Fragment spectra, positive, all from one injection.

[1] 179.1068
(81.070, 4%) [C6H9+ (loss of C5H6O2)] (91.054, 8%) [C7H7+ (loss of C4H8O2)] (93.070, 12%) [C7H9+ (loss of C4H6O2)]
(95.049, 6%) [C6H7O+ (loss of C5H8O)] (105.070, 15%) [C8H9+ (loss of C3H6O2)] (107.086, 26%) [C8H11+ (loss of C3H4O2)]
(109.065, 4%) [C7H9O+ (loss of C4H6O)] (109.101, 5%) [C8H13+ (loss of C3H2O2)] (119.086, 11%) [C9H11+ (loss of C2H4O2)]
(121.065, 8%) [C8H9O+ (loss of C3H6O)] (123.081, 5%) [C8H11O+ (loss of C3H4O)] (133.065, 4%) [C9H9O+ (loss of C2H6O)]
(133.101, 49%) [C10H13+ (loss of CH2O2)] (135.117, 4%) [C10H15+ (loss of CO2)] (137.096, 7%) [C9H13O+ (loss of C2H2O)]
(151.112, 6%) [C10H15O+ (loss of CO)] (161.096, 26%) [C11H13O+ (loss of H2O)] (179.107, 100%) [C11H15O2+ (precursor)]
What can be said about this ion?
The ion is C11H15O2+. (p = 1.00). Retention time: 5.1 min.

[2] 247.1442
(124.087, 11%) (147.055, 13%) [C8H7N2O+] (148.112, 3%)
(159.117, 5%) [C12H15+ (loss of C2H4N2O2)] (174.092, 16%) [C11H12NO+ (loss of C3H7NO)] (174.128, 11%) [C12H16N+ (loss of C2H3NO2)]
(176.107, 4%) (184.113, 3%) (187.112, 4%)
(188.107, 4%) (200.094, 3%) (201.128, 2%)
(202.123, 100%) [C13H16NO+ (loss of CH3NO)] (212.107, 8%) [C14H14NO+ (loss of H2O + NH3)] (218.105, 3%)
(229.133, 3%) (230.118, 31%) [C14H16NO2+ (loss of NH3)] (247.145, 63%) [C14H19N2O2+ (precursor)]
What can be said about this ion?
The ion is C14H19N2O2+. (p = 1.00). Retention time: 5.1 min.

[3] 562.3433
(87.044, 58%) [C4H7O2+] (89.060, 35%) [C4H9O2+] (103.039, 65%) [C4H7O3+]
(103.075, 6%) [C5H11O2+] (117.055, 100%) [C5H9O3+] (127.075, 3%)
(131.070, 5%) [C6H11O3+] (133.086, 23%) [C6H13O3+] (147.065, 6%) [C6H11O4+]
(147.102, 2%) (161.081, 10%) [C7H13O4+] (177.112, 5%) [C8H17O4+]
(235.118, 3%)
What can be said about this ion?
Likely formula C24H48O13 ([M+NH4]+, ion C24H52NO13+). (p = 0.99). Retention time: 5.1 min.
Structure candidates for C24H48O13 [M+NH4]+, most likely first: 31% COCCOCCOCCOCCOCCOCCOCCOCCOCCOCCOCC(=O)OC | 24% COC(=O)CCOCCOCCOCCOCCOCCOCCOCCOCCOCCOCCO | 3% COCCOCCOCCOCCOCCOCCOCCOCCOCCOCCOCCC(=O)O | 42% something else

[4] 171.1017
(79.055, 3%) (81.070, 3%) (83.049, 3%)
(83.086, 100%) [C6H11+ (loss of C3H4O3)] (93.070, 4%) [C7H9+ (loss of C2H6O3)] (95.086, 2%)
(97.065, 3%) (100.112, 21%) (107.049, 3%)
(107.086, 37%) [C8H11+ (loss of CH2O2 + H2O)] (109.101, 2%) (111.081, 4%) [C7H11O+ (loss of C2H4O2)]
(113.107, 3%) (125.096, 27%) [C8H13O+ (loss of CH2O2)] (135.117, 3%)
(142.147, 10%) (143.086, 3%) (156.094, 2%)
Which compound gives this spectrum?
The ion is C9H15O3+. Class: Lactones. (p = 1.00). Retention time: 5.1 min.

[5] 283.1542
(103.039, 23%) [C4H7O3+] (107.086, 19%) [C8H11+] (119.086, 18%) [C9H11+]
(121.101, 20%) (125.060, 17%) [C7H9O2+] (135.081, 18%) [C9H11O+]
(139.076, 17%) [C8H11O2+] (163.076, 21%) [C10H11O2+] (163.112, 100%) [C11H15O+]
(181.086, 28%) [C10H13O3+] (181.122, 31%) [C11H17O2+] (205.123, 18%) [C13H17O2+ (loss of C2H6O3)]
(209.081, 82%) [C11H13O4+ (loss of C4H10O)] (219.138, 19%) [C14H19O2+ (loss of CH2O2 + H2O)] (247.133, 37%) [C15H19O3+ (loss of 2 H2O)]
(265.143, 53%) [C15H21O4+ (loss of H2O)] (266.140, 22%) (283.154, 78%) [C15H23O5+ (precursor)]
Best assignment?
The ion is C15H23O5+. (p = 1.00). Retention time: 5.2 min.

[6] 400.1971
(87.044, 20%) [C4H7O2+] (89.060, 52%) [C4H9O2+] (117.055, 100%) [C5H9O3+]
(131.071, 28%) [C6H11O3+] (133.086, 33%) [C6H13O3+] (273.149, 18%) [C17H21O3+]
(283.133, 17%) [C18H19O3+] (301.144, 38%) [C18H21O4+ (loss of CH9NO4)] (319.154, 44%) [C18H23O5+ (loss of CH7NO3)]
(329.139, 30%) [C19H21O5+ (loss of H9NO3)] (329.175, 19%) (337.165, 23%) [C18H25O6+ (loss of CH5NO2)]
(347.149, 65%) [C19H23O6+ (loss of 2 H2O + NH3)] (347.186, 24%) (365.122, 24%)
(365.160, 86%) [C19H25O7+ (loss of H2O + NH3)] (383.170, 40%) [C19H27O8+ (loss of NH3)] (400.200, 20%) [C19H30NO8+ (precursor)]
Identity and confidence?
Likely formula C19H26O8 ([M+NH4]+, ion C19H30NO8+). (p = 0.96). Retention time: 5.2 min.

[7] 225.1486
(85.029, 90%) [C4H5O2+] (99.044, 71%) [C5H7O2+] (107.086, 34%) [C8H11+]
(109.065, 22%) [C7H9O+] (121.101, 18%) (123.081, 20%) [C8H11O+]
(123.117, 65%) [C9H15+] (125.096, 12%) [C8H13O+] (129.070, 12%) [C10H9+ (loss of C3H12O3)]
(144.093, 42%) [C11H12+•] (147.117, 10%) [C11H15+ (loss of C2H6O3)] (149.096, 20%) [C10H13O+ (loss of C3H8O2)]
(151.075, 10%) [C9H11O2+ (loss of C4H10O)] (165.128, 12%) [C11H17O+ (loss of C2H4O2)] (167.107, 34%) [C10H15O2+ (loss of C3H6O)]
(183.138, 28%) [C11H19O2+ (loss of C2H2O)] (207.138, 100%) [C13H19O2+ (loss of H2O)] (225.149, 35%) [C13H21O3+ (precursor)]
Annotation?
The ion is C13H21O3+. (p = 1.00). Retention time: 5.3 min.

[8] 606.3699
(87.044, 78%) [C4H7O2+] (89.060, 53%) [C4H9O2+] (103.039, 81%) [C4H7O3+]
(103.075, 7%) [C5H11O2+] (117.055, 100%) [C5H9O3+] (117.091, 2%)
(127.075, 3%) (131.070, 8%) [C6H11O3+] (133.086, 35%) [C6H13O3+]
(147.065, 8%) [C6H11O4+] (147.102, 3%) (161.081, 11%) [C7H13O4+]
(175.097, 2%) (177.112, 7%) [C8H17O4+] (191.092, 3%)
(219.123, 2%) (235.118, 3%)
Annotation?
Likely formula C26H52O14 ([M+NH4]+, ion C26H56NO14+). (p = 0.95). Retention time: 5.3 min.
Structure candidates for C26H52O14 [M+NH4]+, most likely first: 11% CCOC(=O)COCCOCCOCCOCCOCCOCCOCCOCCOCCOCCOCCO (in silico) | 6% COC(=O)CCOCCOCCOCCOCCOCCOCCOCCOCCOCCOCCOCCO | 83% something else

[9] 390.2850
(81.070, 5%) [C6H9+] (83.086, 3%) (85.029, 100%) [C4H5O2+]
(93.070, 3%) (95.086, 12%) [C7H11+] (107.086, 5%) [C8H11+]
(109.101, 5%) [C8H13+] (144.102, 7%) [C7H14NO2+] (145.050, 22%) [C6H9O4+]
(151.148, 6%) [C11H19+] (169.159, 4%) (173.081, 3%)
(204.123, 3%) (220.134, 7%) (337.170, 3%)
(346.238, 6%) (354.174, 3%) (390.285, 92%) [C20H40NO6+ (precursor)]
What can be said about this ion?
Fragments are those of a acylcarnitine. Mass fits CAR 13:0;O2, C20H39NO6, as [M+H]+. Only the carbons, unsaturation and extra oxygens of the chain are known. Retention time: 5.3 min.

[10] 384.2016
(229.122, 16%) (243.139, 23%) [C16H19O2+] (257.118, 18%) [C16H17O3+]
(257.154, 24%) [C17H21O2+] (275.128, 18%) [C16H19O4+] (285.149, 41%) [C18H21O3+ (loss of CH9NO4)]
(303.123, 28%) [C17H19O5+ (loss of C2H11NO2)] (303.159, 55%) [C18H23O4+ (loss of CH7NO3)] (313.144, 32%) [C19H21O4+ (loss of H9NO3)]
(321.133, 39%) [C17H21O6+ (loss of C2H9NO)] (321.170, 28%) [C18H25O5+ (loss of CH5NO2)] (331.117, 27%)
(331.154, 66%) [C19H23O5+ (loss of 2 H2O + NH3)] (331.191, 17%) (349.128, 65%)
(349.165, 100%) [C19H25O6+ (loss of H2O + NH3)] (367.138, 51%) (367.176, 54%) [C19H27O7+ (loss of NH3)]
Best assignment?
Likely formula C19H26O7 ([M+NH4]+, ion C19H30NO7+). (p = 0.96). Retention time: 5.3 min.

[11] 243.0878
(95.049, 1%) (97.065, 1%) (107.085, 1%)
(109.101, 1%) (145.076, 1%) (172.087, 18%) [C10H10N3+ (loss of C2HNO2)]
(174.103, 2%) (190.097, 1%) (197.117, 1%)
(198.066, 3%) [C11H8N3O+ (loss of CH3NO)] (200.082, 3%) [C11H10N3O+ (loss of HNCO)] (207.138, 1%)
(216.077, 17%) [C11H10N3O2+ (loss of HCN)] (218.092, 1%) (225.147, 1%)
(243.088, 100%) [C12H11N4O2+ (precursor)]
Best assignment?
lumichrome, C12H10N4O2, [M+H]+, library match (level 2). SMILES Cc1cc2nc3nc(O)nc(O)c3nc2cc1C. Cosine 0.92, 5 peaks. Retention time: 5.3 min.

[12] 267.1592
(93.070, 9%) [C7H9+] (107.086, 12%) [C8H11+] (119.086, 13%) [C9H11+]
(121.101, 15%) (123.081, 11%) [C8H11O+] (125.060, 12%) [C7H9O2+]
(145.101, 11%) [C11H13+] (149.096, 15%) [C10H13O+] (163.112, 11%) [C11H15O+]
(167.107, 12%) [C10H15O2+] (189.128, 14%) [C13H17O+ (loss of C2H6O3)] (191.107, 18%) [C12H15O2+ (loss of C3H8O2)]
(203.143, 12%) [C14H19O+ (loss of CH2O2 + H2O)] (209.117, 100%) [C12H17O3+ (loss of C3H6O)] (231.138, 19%) [C15H19O2+ (loss of 2 H2O)]
(249.112, 19%) (249.149, 39%) [C15H21O3+ (loss of H2O)] (267.160, 48%) [C15H23O4+ (precursor)]
What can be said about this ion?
The ion is C15H23O4+. (p = 1.00). Retention time: 5.3 min.

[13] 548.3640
(81.070, 14%) [C6H9+] (83.086, 3%) (87.044, 18%) [C4H7O2+]
(89.060, 100%) [C4H9O2+] (99.081, 26%) [C6H11O+] (107.070, 3%)
(117.091, 2%) (131.070, 5%) [C6H11O3+] (133.086, 86%) [C6H13O3+]
(143.107, 23%) [C8H15O2+] (151.097, 6%) [C6H15O4+] (177.112, 16%) [C8H17O4+]
(187.133, 10%) [C10H19O3+] (195.123, 5%) [C8H19O5+] (231.159, 8%) [C12H23O4+]
(239.149, 3%) (337.222, 3%) (531.338, 12%) [C24H51O12+ (loss of NH3)]
Identity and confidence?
Likely formula C24H50O12 ([M+NH4]+, ion C24H54NO12+). Class: Organooxygen compounds. (p = 0.99). Retention time: 5.4 min.

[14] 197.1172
(85.101, 7%) [C6H13+] (93.070, 10%) [C7H9+] (95.049, 7%) [C6H7O+]
(95.086, 10%) [C7H11+] (107.086, 27%) [C8H11+ (loss of C3H6O3)] (109.101, 37%) [C8H13+ (loss of C3H4O3)]
(111.081, 8%) [C7H11O+ (loss of C4H6O2)] (119.086, 8%) [C9H11+ (loss of C2H6O3)] (125.096, 15%) [C8H13O+ (loss of C3H4O2)]
(133.101, 17%) [C10H13+ (loss of CH2O2 + H2O)] (135.117, 14%) [C10H15+ (loss of CH2O3)] (137.096, 17%) [C9H13O+ (loss of C2H4O2)]
(139.076, 9%) [C8H11O2+ (loss of C3H6O)] (151.112, 12%) [C10H15O+ (loss of CH2O2)] (155.107, 100%) [C9H15O2+ (loss of C2H2O)]
(161.096, 15%) [C11H13O+ (loss of 2 H2O)] (179.107, 39%) [C11H15O2+ (loss of H2O)] (197.117, 60%) [C11H17O3+ (precursor)]
Annotation?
The ion is C11H17O3+. (p = 1.00). Retention time: 5.4 min.

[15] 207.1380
(83.086, 6%) [C6H11+] (89.060, 100%) (101.096, 9%) [C6H13O+]
(105.070, 4%) [C8H9+] (107.086, 4%) [C8H11+] (119.086, 5%) [C9H11+ (loss of C4H8O2)]
(123.081, 8%) [C8H11O+ (loss of C5H8O)] (133.086, 14%) (133.101, 3%)
(147.117, 5%) [C11H15+ (loss of C2H4O2)] (149.023, 8%) (149.096, 15%) [C10H13O+ (loss of C3H6O)]
(151.076, 5%) [C9H11O2+ (loss of C4H8)] (151.096, 8%) (161.096, 4%) [C11H13O+ (loss of C2H6O)]
(161.133, 6%) [C12H17+ (loss of CH2O2)] (189.127, 15%) [C13H17O+ (loss of H2O)] (207.138, 16%) [C13H19O2+ (precursor)]
What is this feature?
The ion is C13H19O2+. (p = 1.00). Retention time: 5.4 min.

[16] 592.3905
(81.070, 6%) [C6H9+] (87.044, 15%) [C4H7O2+] (89.060, 100%) [C4H9O2+]
(99.081, 25%) [C6H11O+] (113.096, 3%) (131.070, 4%) [C6H11O3+]
(133.086, 69%) [C6H13O3+] (143.107, 6%) [C8H15O2+] (175.097, 2%)
(177.112, 16%) [C8H17O4+] (187.133, 3%) (195.123, 4%)
(221.139, 2%) (231.159, 3%) (239.149, 4%)
(283.176, 4%) (327.201, 3%) (575.364, 15%) [C26H55O13+ (loss of NH3)]
What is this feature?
Likely formula C26H54O13 ([M+NH4]+, ion C26H58NO13+). (p = 0.99). Retention time: 5.4 min.

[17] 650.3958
(87.044, 92%) [C4H7O2+] (89.060, 70%) [C4H9O2+] (103.039, 82%) [C4H7O3+]
(103.075, 6%) [C5H11O2+] (113.060, 3%) (117.055, 100%) [C5H9O3+]
(117.091, 3%) (127.075, 4%) (131.070, 9%) [C6H11O3+]
(133.086, 47%) [C6H13O3+] (147.065, 8%) [C6H11O4+] (147.102, 2%)
(161.081, 10%) [C7H13O4+] (175.097, 3%) (177.112, 9%) [C8H17O4+]
(191.091, 3%) (219.123, 2%) (235.118, 3%)
Which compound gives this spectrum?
Likely formula C28H56O15 ([M+NH4]+, ion C28H60NO15+). Class: Carboxylic acids and derivatives. (p = 0.96). Retention time: 5.4 min.
Structure candidates for C28H56O15 [M+NH4]+, most likely first: 30% COCCOCCOCCOCCOCCOCCOCCOCCOCCOCCOCCOCCOCC(=O)OC | 10% COC(=O)CCOCCOCCOCCOCCOCCOCCOCCOCCOCCOCCOCCOCCO | 60% something else

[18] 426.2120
(107.086, 32%) [C8H11+] (119.086, 31%) [C9H11+] (133.101, 25%) [C10H13+]
(177.091, 27%) [C11H13O2+] (299.164, 29%) [C19H23O3+] (327.160, 50%) [C20H23O4+ (loss of CH9NO4)]
(345.133, 45%) [C19H21O6+ (loss of C2H11NO2)] (345.171, 55%) [C20H25O5+ (loss of CH7NO3)] (355.154, 38%) [C21H23O5+ (loss of H9NO3)]
(363.144, 36%) [C19H23O7+ (loss of C2H9NO)] (363.181, 26%) [C20H27O6+ (loss of CH5NO2)] (373.127, 32%)
(373.165, 84%) [C21H25O6+ (loss of 2 H2O + NH3)] (391.138, 68%) (391.176, 100%) [C21H27O7+ (loss of H2O + NH3)]
(408.243, 29%) (409.149, 51%) (409.188, 47%)
What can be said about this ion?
Likely formula C21H28O8 ([M+NH4]+, ion C21H32NO8+). (p = 0.95). Retention time: 5.4 min.

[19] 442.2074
(101.060, 19%) [C5H9O2+] (109.065, 20%) [C7H9O+] (297.149, 21%) [C19H21O3+]
(301.144, 21%) [C18H21O4+] (315.159, 25%) [C19H23O4+] (325.144, 23%) [C20H21O4+]
(343.154, 52%) [C20H23O5+ (loss of CH9NO4)] (347.149, 22%) [C19H23O6+ (loss of C2H9NO3)] (361.165, 54%) [C20H25O6+ (loss of CH7NO3)]
(371.149, 30%) [C21H23O6+ (loss of H9NO3)] (371.187, 20%) (379.179, 31%)
(389.160, 78%) [C21H25O7+ (loss of 2 H2O + NH3)] (389.198, 26%) (407.132, 20%)
(407.170, 100%) [C21H27O8+ (loss of H2O + NH3)] (425.185, 34%) (442.203, 20%) [C21H32NO9+ (precursor)]
Which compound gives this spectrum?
Likely formula C21H28O9 ([M+NH4]+, ion C21H32NO9+). (p = 0.92). Retention time: 5.5 min.

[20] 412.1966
(243.138, 17%) [C16H19O2+] (271.133, 16%) [C17H19O3+] (285.149, 30%) [C18H21O3+]
(289.143, 15%) [C17H21O4+] (303.159, 17%) [C18H23O4+] (313.144, 39%) [C19H21O4+ (loss of CH9NO4)]
(313.180, 18%) (317.138, 17%) [C18H21O5+ (loss of C2H9NO3)] (331.154, 54%) [C19H23O5+ (loss of CH7NO3)]
(341.138, 26%) [C20H21O5+ (loss of H9NO3)] (341.176, 16%) (349.165, 36%) [C19H25O6+ (loss of CH5NO2)]
(359.149, 60%) [C20H23O6+ (loss of 2 H2O + NH3)] (359.187, 23%) (377.121, 16%)
(377.160, 100%) [C20H25O7+ (loss of H2O + NH3)] (377.198, 18%) (395.170, 60%) [C20H27O8+ (loss of NH3)]
Identity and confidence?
Likely formula C20H26O8 ([M+NH4]+, ion C20H30NO8+). (p = 0.98). Retention time: 5.5 min.

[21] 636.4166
(81.070, 6%) [C6H9+] (87.044, 16%) [C4H7O2+] (89.060, 100%) [C4H9O2+]
(99.081, 21%) [C6H11O+] (103.075, 2%) (113.096, 3%)
(131.070, 5%) [C6H11O3+] (133.086, 69%) [C6H13O3+] (143.107, 5%) [C8H15O2+]
(175.097, 2%) (177.112, 15%) [C8H17O4+] (187.133, 2%)
(195.123, 2%) (231.159, 2%) (239.149, 3%)
(283.176, 3%) (327.201, 2%) (619.390, 11%) [C28H59O14+ (loss of NH3)]
What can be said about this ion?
Likely formula C28H58O14 ([M+NH4]+, ion C28H62NO14+). (p = 0.99). Retention time: 5.5 min.

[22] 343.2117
(93.070, 57%) [C7H9+] (107.086, 72%) [C8H11+] (139.075, 76%) [C8H11O2+]
(149.096, 88%) [C10H13O+] (159.117, 71%) [C12H15+] (165.091, 56%) [C10H13O2+]
(179.107, 100%) [C11H15O2+] (187.112, 58%) [C13H15O+] (205.122, 90%)
(217.159, 87%) [C15H21O+] (221.154, 67%) [C14H21O2+] (233.117, 63%)
(245.154, 72%) [C16H21O2+ (loss of C2H10O4)] (251.128, 74%) (261.185, 56%) [C17H25O2+ (loss of CH6O4)]
(263.164, 63%) [C16H23O3+ (loss of C2H8O3)] (289.180, 81%) [C18H25O3+ (loss of 3 H2O)] (307.191, 68%) [C18H27O4+ (loss of 2 H2O)]
Best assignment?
The ion is C18H31O6+. (p = 1.00). Retention time: 5.5 min.

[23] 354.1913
(89.060, 28%) [C4H9O2+] (99.081, 45%) [C6H11O+] (117.091, 28%) [C6H13O2+]
(121.101, 29%) (133.086, 25%) [C6H13O3+] (149.096, 32%) [C10H13O+]
(167.107, 35%) [C10H15O2+] (231.138, 18%) [C15H19O2+] (255.139, 24%) [C17H19O2+ (loss of CH9NO4)]
(273.149, 47%) [C17H21O3+ (loss of CH7NO3)] (291.159, 32%) [C17H23O4+ (loss of CH5NO2)] (301.144, 54%) [C18H21O4+ (loss of 2 H2O + NH3)]
(309.228, 18%) (319.118, 28%) (319.155, 100%) [C18H23O5+ (loss of H2O + NH3)]
(337.128, 36%) (337.165, 91%) [C18H25O6+ (loss of NH3)] (354.193, 26%) [C18H28NO6+ (precursor)]
What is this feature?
The ion is C18H28NO6+. (p = 1.00). Retention time: 5.6 min.

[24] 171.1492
(83.086, 12%) [C6H11+ (loss of C3H8N2O)] (89.071, 78%) [C3H9N2O+ (loss of C6H10)] (100.112, 6%) [C6H14N+ (loss of C3H5NO)]
(142.147, 3%) (171.149, 100%) [C9H19N2O+ (precursor)]
Which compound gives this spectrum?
Likely formula C9H18N2O ([M+H]+, ion C9H19N2O+). (p = 0.93). Retention time: 5.6 min.
Structure candidates for C9H18N2O [M+H]+, most likely first: 8% 2-amino-N-cyclohexylpropanamide, CC(N)C(=O)NC1CCCCC1 | 4% 2-(methylamino)-N-(1-methylcyclopentyl)acetamide, CNCC(=O)NC1(C)CCCC1 | 4% 1-Cyclohexyl-3-ethylurea, CCNC(=O)NC1CCCCC1 | 84% something else

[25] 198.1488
(83.086, 1%) (95.049, 2%) (109.101, 4%) [C8H13+ (loss of C3H7NO2)]
(110.097, 5%) [C7H12N+ (loss of C4H8O2)] (136.022, 2%) (137.096, 2%)
(138.091, 3%) [C8H12NO+ (loss of C3H8O)] (152.144, 20%) [C10H18N+ (loss of CH2O2)] (170.154, 2%)
(179.994, 2%) (180.111, 2%) (180.138, 63%) [C11H18NO+ (loss of H2O)]
(198.149, 100%) [C11H20NO2+ (precursor)]
Identity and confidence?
The ion is C11H20NO2+. (p = 1.00). Retention time: 5.6 min.

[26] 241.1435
(95.086, 20%) [C7H11+] (107.086, 100%) [C8H11+] (119.086, 48%) [C9H11+]
(121.101, 36%) (123.080, 41%) [C8H11O+] (125.096, 79%) [C8H13O+]
(135.117, 20%) [C10H15+] (137.096, 20%) [C9H13O+] (145.101, 27%) [C11H13+ (loss of C2H8O4)]
(147.081, 29%) [C10H11O+ (loss of C3H10O3)] (159.117, 43%) [C12H15+ (loss of CH6O4)] (163.112, 74%) [C11H15O+ (loss of C2H6O3)]
(165.091, 35%) [C10H13O2+ (loss of C3H8O2)] (177.128, 39%) [C12H17O+ (loss of CH2O2 + H2O)] (181.122, 47%) [C11H17O2+ (loss of C2H4O2)]
(205.122, 71%) [C13H17O2+ (loss of 2 H2O)] (223.133, 63%) [C13H19O3+ (loss of H2O)] (241.143, 37%) [C13H21O4+ (precursor)]
What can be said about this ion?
Likely formula C13H20O4 ([M+H]+, ion C13H21O4+). (p = 0.86). Retention time: 5.7 min.

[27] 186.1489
(79.054, 5%) [C6H7+] (81.070, 7%) [C6H9+] (91.054, 26%) [C7H7+ (loss of C3H13NO2)]
(93.070, 25%) [C7H9+ (loss of C3H11NO2)] (95.049, 4%) [C6H7O+ (loss of C4H13NO)] (95.086, 78%) [C7H11+ (loss of C3H9NO2)]
(100.076, 6%) [C5H10NO+ (loss of C5H10O)] (109.065, 3%) (109.101, 85%) [C8H13+ (loss of C2H7NO2)]
(111.081, 3%) (112.112, 7%) [C7H14N+ (loss of C3H6O2)] (119.086, 54%) [C9H11+ (loss of CH9NO2)]
(124.112, 3%) (134.097, 16%) [C9H12N+ (loss of CH8O2)] (136.112, 10%) [C9H14N+ (loss of CH6O2)]
(137.096, 100%) [C9H13O+ (loss of CH7NO)] (154.123, 34%) [C9H16NO+ (loss of CH4O)] (186.149, 97%) [C10H20NO2+ (precursor)]
What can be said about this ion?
The ion is C10H20NO2+. (p = 1.00). Retention time: 5.9 min.

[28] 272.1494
(91.054, 3%) (93.070, 3%) (105.070, 3%)
(107.086, 19%) [C8H11+] (121.101, 7%) (131.086, 7%) [C10H11+]
(135.081, 15%) [C9H11O+] (149.096, 50%) [C10H13O+] (153.091, 9%) [C9H13O2+]
(177.091, 12%) [C11H13O2+ (loss of C2H9NO3)] (195.102, 100%) [C11H15O3+ (loss of C2H7NO2)] (237.112, 3%)
What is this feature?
Likely formula C13H18O5 ([M+NH4]+, ion C13H22NO5+). (p = 0.99). Retention time: 5.9 min.

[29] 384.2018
(87.044, 28%) [C4H7O2+] (89.060, 70%) [C4H9O2+] (101.060, 25%) [C5H9O2+]
(117.055, 30%) [C5H9O3+] (133.086, 39%) [C6H13O3+] (243.138, 24%) [C16H19O2+]
(257.154, 26%) [C17H21O2+] (285.149, 38%) [C18H21O3+ (loss of CH9NO4)] (303.159, 61%) [C18H23O4+ (loss of CH7NO3)]
(313.144, 29%) [C19H21O4+ (loss of H9NO3)] (321.134, 25%) [C17H21O6+ (loss of C2H9NO)] (321.170, 35%) [C18H25O5+ (loss of CH5NO2)]
(331.154, 75%) [C19H23O5+ (loss of 2 H2O + NH3)] (331.191, 22%) (349.128, 37%)
(349.165, 100%) [C19H25O6+ (loss of H2O + NH3)] (367.138, 29%) (367.176, 65%) [C19H27O7+ (loss of NH3)]
Identity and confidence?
Likely formula C19H26O7 ([M+NH4]+, ion C19H30NO7+). (p = 0.96). Retention time: 5.9 min.

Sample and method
Source given for the study: environmental samples
Instrument: Q Exactive
Study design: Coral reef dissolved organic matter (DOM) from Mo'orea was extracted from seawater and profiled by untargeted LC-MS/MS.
Setting: coral reef, Mo'orea
Material: seawater DOM (PPL extract)
Method: Q Exactive LC-MS/MS, PPL extract
Title: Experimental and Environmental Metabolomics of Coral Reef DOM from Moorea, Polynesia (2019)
